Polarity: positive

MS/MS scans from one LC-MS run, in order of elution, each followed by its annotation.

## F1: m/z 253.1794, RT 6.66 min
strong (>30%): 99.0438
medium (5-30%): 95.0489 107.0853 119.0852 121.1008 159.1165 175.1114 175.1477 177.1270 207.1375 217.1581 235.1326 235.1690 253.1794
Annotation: Ion formula C15H25O3+; adduct and structure open.
Peak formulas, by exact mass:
  95.0489 C6H7O+ (C9H18O2 lost)
  99.0438 C5H7O2+ (C10H18O lost)
  107.0853 C8H11+ (C7H14O3 lost)
  119.0852 C9H11+ (C6H14O3 lost)
  175.1114 C12H15O+ (C3H10O2 lost)
  175.1477 C13H19+ (C2H6O3 lost)
  177.1270 C12H17O+ (C3H8O2 lost)
  207.1375 C13H19O2+ (C2H6O lost)
  217.1581 C15H21O+ (2 H2O lost)
  235.1690 C15H23O2+ (H2O lost)
  253.1794 C15H25O3+ precursor

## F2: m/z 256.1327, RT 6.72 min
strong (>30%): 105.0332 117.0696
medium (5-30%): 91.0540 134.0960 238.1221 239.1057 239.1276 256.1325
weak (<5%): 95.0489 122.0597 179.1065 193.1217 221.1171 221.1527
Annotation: [M+H]+ of N-Benzoyl-L-phenylalaninol (C16H17NO2); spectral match. C(CO)(Cc1ccccc1)NC(=O)c1ccccc1 Regioisomers cannot be ruled out by MS2. (Benzenoids / Benzene and substituted derivatives).
Peak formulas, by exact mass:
  91.0540 C7H7+ benzyl/tropylium
  95.0489 C6H7O+ (C10H11NO lost)
  105.0332 C7H5O+ benzoyl
  117.0696 C9H9+ (C7H9NO2 lost)
  122.0597 C7H8NO+ (piece *NC(=O)c1ccccc1)
  134.0960 C9H12N+ (C7H6O2 lost)
  238.1221 C16H16NO+ (H2O lost)
  239.1057 C16H15O2+ (NH3 lost)
  256.1325 C16H18NO2+ precursor

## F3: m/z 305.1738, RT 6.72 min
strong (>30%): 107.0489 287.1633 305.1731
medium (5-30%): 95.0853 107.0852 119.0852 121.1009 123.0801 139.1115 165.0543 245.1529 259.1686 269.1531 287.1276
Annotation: Ion formula C18H25O4+; adduct and structure open.
Peak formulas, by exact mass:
  95.0853 C7H11+
  107.0489 C7H7O+ (C11H18O3 lost)
  107.0852 C8H11+ (C10H14O4 lost)
  119.0852 C9H11+ (C9H14O4 lost)
  123.0801 C8H11O+ (C10H14O3 lost)
  139.1115 C9H15O+ (C9H10O3 lost)
  165.0543 C9H9O3+ (C9H16O lost)
  245.1529 C16H21O2+ (C2H4O2 lost)
  259.1686 C17H23O2+ (CH2O2 lost)
  269.1531 C18H21O2+ (2 H2O lost)
  287.1633 C18H23O3+ (H2O lost)
  305.1731 C18H25O4+ precursor

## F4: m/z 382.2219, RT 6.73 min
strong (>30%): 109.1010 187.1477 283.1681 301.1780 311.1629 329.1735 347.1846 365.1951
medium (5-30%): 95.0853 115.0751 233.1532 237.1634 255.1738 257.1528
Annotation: C20H32NO6+; most likely C20H28O6 as [M+NH4]+. No structure assigned.
Peak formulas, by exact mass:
  95.0853 C7H11+
  109.1010 C8H13+
  115.0751 C6H11O2+
  187.1477 C14H19+ (C6H13NO6 lost)
  233.1532 C15H21O2+ (C5H11NO4 lost)
  237.1634 C18H21+ (C2H11NO6 lost)
  255.1738 C18H23O+ (C2H9NO5 lost)
  257.1528 C17H21O2+ (C3H11NO4 lost)
  283.1681 C19H23O2+ (CH9NO4 lost)
  301.1780 C19H25O3+ (CH7NO3 lost)
  311.1629 C20H23O3+ (H9NO3 lost)
  329.1735 C20H25O4+ (2 H2O + NH3 lost)
  347.1846 C20H27O5+ (H2O + NH3 lost)
  365.1951 C20H29O6+ (NH3 lost)

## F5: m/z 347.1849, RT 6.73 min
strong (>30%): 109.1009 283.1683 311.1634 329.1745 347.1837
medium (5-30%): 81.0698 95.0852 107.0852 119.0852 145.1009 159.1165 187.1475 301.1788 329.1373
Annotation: Ion formula C20H27O5+; adduct and structure open.
Peak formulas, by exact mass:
  81.0698 C6H9+
  95.0852 C7H11+
  107.0852 C8H11+
  109.1009 C8H13+
  119.0852 C9H11+
  187.1475 C14H19+ (C6H8O5 lost)
  283.1683 C19H23O2+ (CH2O2 + H2O lost)
  301.1788 C19H25O3+ (CH2O2 lost)
  311.1634 C20H23O3+ (2 H2O lost)
  329.1745 C20H25O4+ (H2O lost)
  347.1837 C20H27O5+ precursor
